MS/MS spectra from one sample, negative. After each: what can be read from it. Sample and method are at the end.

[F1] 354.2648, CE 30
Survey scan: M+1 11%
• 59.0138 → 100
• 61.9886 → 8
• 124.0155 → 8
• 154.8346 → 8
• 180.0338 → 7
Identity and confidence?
Ion formula C20H36NO4-; adduct and structure open. Eluted at 2.4 min.
Fragment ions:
- 59.0138 = C2H3O2-

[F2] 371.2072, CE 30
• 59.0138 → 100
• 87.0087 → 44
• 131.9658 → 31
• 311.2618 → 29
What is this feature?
Ion formula C19H31O7-; adduct and structure open. Eluted at 2.4 min.
Fragment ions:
- 87.0087 = C3H3O3-
- 59.0138 = C2H3O2-

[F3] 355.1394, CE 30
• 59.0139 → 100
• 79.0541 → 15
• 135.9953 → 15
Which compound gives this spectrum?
Ion formula C17H23O8-; adduct and structure open. Eluted at 2.4 min.
Fragment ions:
- 59.0139 = C2H3O2-

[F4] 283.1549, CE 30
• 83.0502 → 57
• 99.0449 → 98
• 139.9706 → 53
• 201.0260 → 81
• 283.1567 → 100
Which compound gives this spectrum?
Ion formula C15H23O5-; adduct and structure open. Eluted at 2.4 min.
Fragment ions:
- 283.1567 = C15H23O5- (precursor)
- 99.0449 = C5H7O2-
- 83.0502 = C5H7O-

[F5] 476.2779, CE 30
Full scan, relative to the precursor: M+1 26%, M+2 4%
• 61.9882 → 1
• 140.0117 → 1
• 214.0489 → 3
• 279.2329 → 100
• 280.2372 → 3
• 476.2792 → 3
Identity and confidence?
lysophosphatidylethanolamine; LPE 18:2; C23H44NO7P; [M-H]-. Double-bond position and branching are not determined. Eluted at 2.4 min.
Fragment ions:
- 476.2792 = C23H43NO7P- (precursor)
- 279.2329 = C18H31O2-

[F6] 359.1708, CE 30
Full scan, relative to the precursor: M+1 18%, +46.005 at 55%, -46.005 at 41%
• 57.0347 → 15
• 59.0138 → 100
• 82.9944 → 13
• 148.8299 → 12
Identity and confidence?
Ion formula C17H27O8-; adduct and structure open. Eluted at 2.4 min.
Fragment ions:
- 59.0138 = C2H3O2-
- 57.0347 = C3H5O-

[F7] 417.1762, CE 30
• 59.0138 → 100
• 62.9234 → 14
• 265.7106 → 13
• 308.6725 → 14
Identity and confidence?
Ion formula C19H29O10-; adduct and structure open. Eluted at 2.5 min.
Fragment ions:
- 59.0138 = C2H3O2-

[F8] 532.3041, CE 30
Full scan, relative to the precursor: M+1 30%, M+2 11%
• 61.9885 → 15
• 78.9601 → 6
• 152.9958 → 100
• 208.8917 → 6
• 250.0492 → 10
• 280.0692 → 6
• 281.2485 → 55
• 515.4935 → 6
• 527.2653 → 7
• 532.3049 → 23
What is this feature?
Best ion formula, uncertain: C26H47NO8P-. Class: Glycerophospholipids. Eluted at 2.5 min.
Fragment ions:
- 532.3049 = C26H47NO8P- (precursor)
- 281.2485 = C18H33O2-
- 250.0492 = C8H13NO6P-
- 152.9958 = C3H6O5P-

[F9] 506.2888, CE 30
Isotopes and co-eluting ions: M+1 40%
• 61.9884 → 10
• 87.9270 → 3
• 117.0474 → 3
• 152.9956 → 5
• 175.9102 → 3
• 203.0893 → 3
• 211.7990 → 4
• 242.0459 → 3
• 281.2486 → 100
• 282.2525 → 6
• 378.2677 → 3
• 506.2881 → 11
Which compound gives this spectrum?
Ion formula C24H45NO8P-; adduct and structure open. Class: Glycerophospholipids. Eluted at 2.6 min.
Fragment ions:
- 506.2881 = C24H45NO8P- (precursor)
- 281.2486 = C18H33O2-
- 152.9956 = C3H6O5P-

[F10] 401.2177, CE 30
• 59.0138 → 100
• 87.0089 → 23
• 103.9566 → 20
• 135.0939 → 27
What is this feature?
Ion formula C20H33O8-; adduct and structure open. Eluted at 2.6 min.
Fragment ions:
- 87.0089 = C3H3O3-
- 59.0138 = C2H3O2-

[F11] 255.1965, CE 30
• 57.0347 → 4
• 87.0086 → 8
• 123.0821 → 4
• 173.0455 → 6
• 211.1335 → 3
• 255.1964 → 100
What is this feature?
Ion formula C15H27O3-; adduct and structure open. Eluted at 2.6 min.
Fragment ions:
- 255.1964 = C15H27O3- (precursor)
- 211.1335 = C12H19O3- loss of C3H8
- 123.0821 = C8H11O-
- 87.0086 = C3H3O3-
- 57.0347 = C3H5O-

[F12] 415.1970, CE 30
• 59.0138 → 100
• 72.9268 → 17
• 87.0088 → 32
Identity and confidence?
Ion formula C20H31O9-; adduct and structure open. Eluted at 2.6 min.
Fragment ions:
- 87.0088 = C3H3O3-
- 59.0138 = C2H3O2-

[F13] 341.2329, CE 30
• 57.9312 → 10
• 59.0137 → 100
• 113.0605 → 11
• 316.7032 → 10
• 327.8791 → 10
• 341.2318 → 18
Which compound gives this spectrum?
Ion formula C19H33O5-; adduct and structure open. Eluted at 2.7 min.
Fragment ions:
- 341.2318 = C19H33O5- (precursor)
- 113.0605 = C6H9O2-
- 59.0137 = C2H3O2-

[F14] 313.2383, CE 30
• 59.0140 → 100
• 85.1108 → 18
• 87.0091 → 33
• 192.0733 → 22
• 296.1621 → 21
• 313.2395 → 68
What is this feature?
Ion formula C18H33O4-; adduct and structure open. Eluted at 2.7 min.
Fragment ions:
- 313.2395 = C18H33O4- (precursor)
- 87.0091 = C3H3O3-
- 59.0140 = C2H3O2-

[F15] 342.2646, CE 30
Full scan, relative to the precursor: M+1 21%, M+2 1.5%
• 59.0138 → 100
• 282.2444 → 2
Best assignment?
Ion formula C19H36NO4-; adduct and structure open. Eluted at 2.7 min.
Fragment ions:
- 59.0138 = C2H3O2-

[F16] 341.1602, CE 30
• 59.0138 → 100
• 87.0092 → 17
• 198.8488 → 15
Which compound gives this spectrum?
Ion formula C17H25O7-; adduct and structure open. Eluted at 2.7 min.
Fragment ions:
- 87.0092 = C3H3O3-
- 59.0138 = C2H3O2-

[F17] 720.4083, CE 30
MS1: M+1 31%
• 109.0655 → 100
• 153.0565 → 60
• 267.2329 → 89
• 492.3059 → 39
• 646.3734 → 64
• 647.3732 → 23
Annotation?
Ion formula C35H63NO12P-; adduct and structure open. Class: Glycerophospholipids. Eluted at 2.7 min.
Fragment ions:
- 646.3734 = C32H57NO10P- loss of C3H6O2
- 267.2329 = C17H31O2-
- 153.0565 = C8H9O3-
- 109.0655 = C7H9O-

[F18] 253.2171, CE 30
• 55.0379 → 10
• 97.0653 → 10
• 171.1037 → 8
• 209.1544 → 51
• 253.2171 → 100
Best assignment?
Ion formula C16H29O2-; adduct and structure open. Eluted at 2.7 min.
Fragment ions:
- 253.2171 = C16H29O2- (precursor)
- 209.1544 = C13H21O2- loss of C3H8
- 97.0653 = C6H9O-

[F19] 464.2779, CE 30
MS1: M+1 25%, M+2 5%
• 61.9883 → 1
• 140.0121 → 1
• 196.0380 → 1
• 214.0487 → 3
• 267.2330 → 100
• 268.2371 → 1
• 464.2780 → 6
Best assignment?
Fragments are those of a lysophosphatidylethanolamine. Mass fits LPE 17:1, C22H44NO7P, as [M-H]-. Eluted at 2.8 min.
Fragment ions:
- 464.2780 = C22H43NO7P- (precursor)
- 267.2330 = C17H31O2-

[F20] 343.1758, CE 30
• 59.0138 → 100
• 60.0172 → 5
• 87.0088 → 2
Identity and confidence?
Ion formula C17H27O7-; adduct and structure open. Eluted at 2.8 min.
Fragment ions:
- 59.0138 = C2H3O2-

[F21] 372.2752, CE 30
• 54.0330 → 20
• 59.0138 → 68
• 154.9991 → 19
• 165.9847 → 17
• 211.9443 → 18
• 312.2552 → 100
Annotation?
Ion formula C20H38NO5-; adduct and structure open. Eluted at 2.8 min.
Fragment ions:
- 312.2552 = C18H34NO3- loss of C2H4O2
- 59.0138 = C2H3O2-

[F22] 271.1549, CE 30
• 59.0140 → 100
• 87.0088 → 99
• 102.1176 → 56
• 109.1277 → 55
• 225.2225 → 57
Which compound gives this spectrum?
Ion formula C14H23O5-; adduct and structure open. Eluted at 2.8 min.
Fragment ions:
- 87.0088 = C3H3O3-
- 59.0140 = C2H3O2-

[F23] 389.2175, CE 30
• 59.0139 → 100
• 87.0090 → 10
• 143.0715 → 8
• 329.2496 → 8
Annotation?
Ion formula C19H33O8-; adduct and structure open. Eluted at 2.8 min.
Fragment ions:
- 143.0715 = C7H11O3-
- 87.0090 = C3H3O3-
- 59.0139 = C2H3O2-

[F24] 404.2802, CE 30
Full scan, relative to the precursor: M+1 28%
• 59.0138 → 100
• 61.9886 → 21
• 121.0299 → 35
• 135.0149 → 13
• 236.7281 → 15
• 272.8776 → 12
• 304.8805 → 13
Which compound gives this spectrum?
Ion formula C24H38NO4-; adduct and structure open. Eluted at 2.8 min.
Fragment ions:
- 121.0299 = C7H5O2-
- 59.0138 = C2H3O2-

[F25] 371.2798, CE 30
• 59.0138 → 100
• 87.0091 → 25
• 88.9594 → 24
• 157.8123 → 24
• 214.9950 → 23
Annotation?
Ion formula C21H39O5-; adduct and structure open. Eluted at 2.8 min.
Fragment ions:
- 87.0091 = C3H3O3-
- 59.0138 = C2H3O2-

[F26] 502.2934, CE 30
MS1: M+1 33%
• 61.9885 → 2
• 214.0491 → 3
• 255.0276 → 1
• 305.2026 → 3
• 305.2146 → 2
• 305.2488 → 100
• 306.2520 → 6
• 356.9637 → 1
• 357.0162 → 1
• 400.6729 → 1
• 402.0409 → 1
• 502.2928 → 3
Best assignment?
[M-H]- of LPE 20:3, C25H46NO7P (rule-based lipid annotation). Eluted at 2.8 min.
Fragment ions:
- 502.2928 = C25H45NO7P- (precursor)
- 305.2488 = C20H33O2-

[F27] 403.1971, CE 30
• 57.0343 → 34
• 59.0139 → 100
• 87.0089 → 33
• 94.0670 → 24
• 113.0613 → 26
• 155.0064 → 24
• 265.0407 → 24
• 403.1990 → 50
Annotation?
Ion formula C19H31O9-; adduct and structure open. Eluted at 2.8 min.
Fragment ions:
- 403.1990 = C19H31O9- (precursor)
- 113.0613 = C6H9O2-
- 87.0089 = C3H3O3-
- 59.0139 = C2H3O2-
- 57.0343 = C3H5O-

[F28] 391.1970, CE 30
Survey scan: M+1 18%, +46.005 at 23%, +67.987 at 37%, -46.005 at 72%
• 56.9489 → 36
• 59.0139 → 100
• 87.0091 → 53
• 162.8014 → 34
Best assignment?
Ion formula C18H31O9-; adduct and structure open. Eluted at 2.8 min.
Fragment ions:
- 87.0091 = C3H3O3-
- 59.0139 = C2H3O2-

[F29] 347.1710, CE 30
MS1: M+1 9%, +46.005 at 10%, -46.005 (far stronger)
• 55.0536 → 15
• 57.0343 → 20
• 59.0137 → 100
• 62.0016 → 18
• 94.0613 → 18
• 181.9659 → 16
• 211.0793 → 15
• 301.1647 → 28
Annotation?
Ion formula C16H27O8-; adduct and structure open. Eluted at 2.8 min.
Fragment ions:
- 59.0137 = C2H3O2-
- 57.0343 = C3H5O-

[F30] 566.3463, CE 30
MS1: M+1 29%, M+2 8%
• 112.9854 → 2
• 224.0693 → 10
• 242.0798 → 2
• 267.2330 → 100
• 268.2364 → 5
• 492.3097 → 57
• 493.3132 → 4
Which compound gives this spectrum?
Ion formula C27H53NO9P-; adduct and structure open. Class: Glycerophospholipids. Eluted at 2.9 min.
Fragment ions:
- 492.3097 = C24H47NO7P- loss of C3H6O2
- 267.2330 = C17H31O2-
- 224.0693 = C7H15NO5P-

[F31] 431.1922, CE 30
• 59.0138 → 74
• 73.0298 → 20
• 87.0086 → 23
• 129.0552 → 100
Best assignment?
Ion formula C20H31O10-; adduct and structure open. Eluted at 3.0 min.
Fragment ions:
- 129.0552 = C6H9O3-
- 87.0086 = C3H3O3-
- 73.0298 = C3H5O2-
- 59.0138 = C2H3O2-

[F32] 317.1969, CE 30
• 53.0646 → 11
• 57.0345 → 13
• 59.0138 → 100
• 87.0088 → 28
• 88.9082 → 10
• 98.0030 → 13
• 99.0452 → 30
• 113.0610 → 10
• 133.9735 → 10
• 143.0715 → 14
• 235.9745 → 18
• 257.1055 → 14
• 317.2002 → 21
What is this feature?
Ion formula C16H29O6-; adduct and structure open. Eluted at 3.0 min.
Fragment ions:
- 317.2002 = C16H29O6- (precursor)
- 143.0715 = C7H11O3-
- 113.0610 = C6H9O2-
- 99.0452 = C5H7O2-
- 87.0088 = C3H3O3-
- 59.0138 = C2H3O2-
- 57.0345 = C3H5O-

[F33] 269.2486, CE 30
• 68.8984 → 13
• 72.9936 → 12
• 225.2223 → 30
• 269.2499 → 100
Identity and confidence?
Ion formula C17H33O2-; adduct and structure open. Eluted at 3.0 min.
Fragment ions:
- 269.2499 = C17H33O2- (precursor)
- 225.2223 = C15H29O- loss of C2H4O

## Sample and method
Organism: Caenorhabditis elegans
Acquired on: Thermo Orbitrap ID-X Tribrid
Preparation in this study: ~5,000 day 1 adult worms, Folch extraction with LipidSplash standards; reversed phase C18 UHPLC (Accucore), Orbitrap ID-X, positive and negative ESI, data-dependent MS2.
Sample metadata: method: negative mode lipidomics, C18; time: day 1 adult; medium: NGM plates with OP50, 51 mM NaCl; material: whole worms (day 1 adults); genotype: osm-8(dr170) mutant
Study: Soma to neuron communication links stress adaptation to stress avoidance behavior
